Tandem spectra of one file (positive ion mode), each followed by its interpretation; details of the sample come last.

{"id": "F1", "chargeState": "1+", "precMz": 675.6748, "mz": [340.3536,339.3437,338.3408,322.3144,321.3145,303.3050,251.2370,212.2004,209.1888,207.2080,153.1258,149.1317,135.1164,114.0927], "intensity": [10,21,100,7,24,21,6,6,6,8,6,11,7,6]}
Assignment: Composition C44H87N2O2+; not identified further. Likely class: Fatty Acyls. Elutes at 1176 s.
Peak formulas, by exact mass: 114.0927 = C6H12NO+; 135.1164 = C10H15+; 149.1317 = C11H17+; 153.1258 = C10H17O+; 209.1888 = C14H25O+; 212.2004 = C13H26NO+; 251.2370 = C17H31O+; 303.3050 = C22H39+; 321.3145 = C22H41O+; 338.3408 = C22H44NO+; 340.3536 = C22H46NO+

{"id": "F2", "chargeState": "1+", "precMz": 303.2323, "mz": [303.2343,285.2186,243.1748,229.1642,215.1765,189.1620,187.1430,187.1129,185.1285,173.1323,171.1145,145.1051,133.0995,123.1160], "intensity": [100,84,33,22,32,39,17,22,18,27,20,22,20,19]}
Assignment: Composition C20H31O2+; not identified further. Elutes at 696 s.
Peak formulas, by exact mass: 123.1160 = C9H15+ (C11H16O2 lost); 133.0995 = C10H13+ (C10H18O2 lost); 173.1323 = C13H17+ (C7H14O2 lost); 187.1129 = C13H15O+ (C7H16O lost); 189.1620 = C14H21+ (C6H10O2 lost); 243.1748 = C17H23O+ (C3H8O lost); 285.2186 = C20H29O+ (H2O lost); 303.2343 = C20H31O2+ (precursor)

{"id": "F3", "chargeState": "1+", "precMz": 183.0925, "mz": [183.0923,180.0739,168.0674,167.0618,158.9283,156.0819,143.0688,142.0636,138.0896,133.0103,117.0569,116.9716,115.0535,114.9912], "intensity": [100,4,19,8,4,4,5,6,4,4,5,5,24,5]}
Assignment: Ion C12H11N2+, likely [M+H]+ of C12H10N2; structure open. Elutes at 498 s.
Peak formulas, by exact mass: 115.0535 = C9H7+ (C3H4N2 lost); 142.0636 = C10H8N+ (C2H3N lost); 156.0819 = C11H10N+ (HCN lost); 167.0618 = C11H7N2+ (CH4 lost); 183.0923 = C12H11N2+ (precursor)
Possible structures for C12H10N2 [M+H]+ (probability): Harman, Cc1nccc2c1[nH]c1ccccc12: 0.39; Marinoquinoline A, Cc1nc2ccccc2c2cc[nH]c12: 0.09; Marinoquinoline J, Cn1cc2nccc-2c2ccccc21: 0.04; not listed: 0.48

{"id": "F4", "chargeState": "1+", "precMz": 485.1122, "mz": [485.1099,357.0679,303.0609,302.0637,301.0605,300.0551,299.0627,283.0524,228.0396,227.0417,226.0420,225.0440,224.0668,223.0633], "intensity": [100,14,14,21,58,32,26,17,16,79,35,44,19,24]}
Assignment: Composition C23H21F3N2NaO3S+; not identified further. This ion alone may not settle the call. Elutes at 699 s.

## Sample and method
Organism listed for the study: Colostethus panamansis
Mass spectrometer: maXis
Study design: Bacterial isolates cultured from the skin of Panamanian rocket frogs were extracted and profiled by LC-MS/MS to map metabolites onto a 3D frog model. Isolates come from dorsal and ventral body regions of four frogs. Controls include an R2A medium blank and pure compounds.
Medium: R2A broth
Setting: ventral skin
Extract: ethyl acetate
Dataset: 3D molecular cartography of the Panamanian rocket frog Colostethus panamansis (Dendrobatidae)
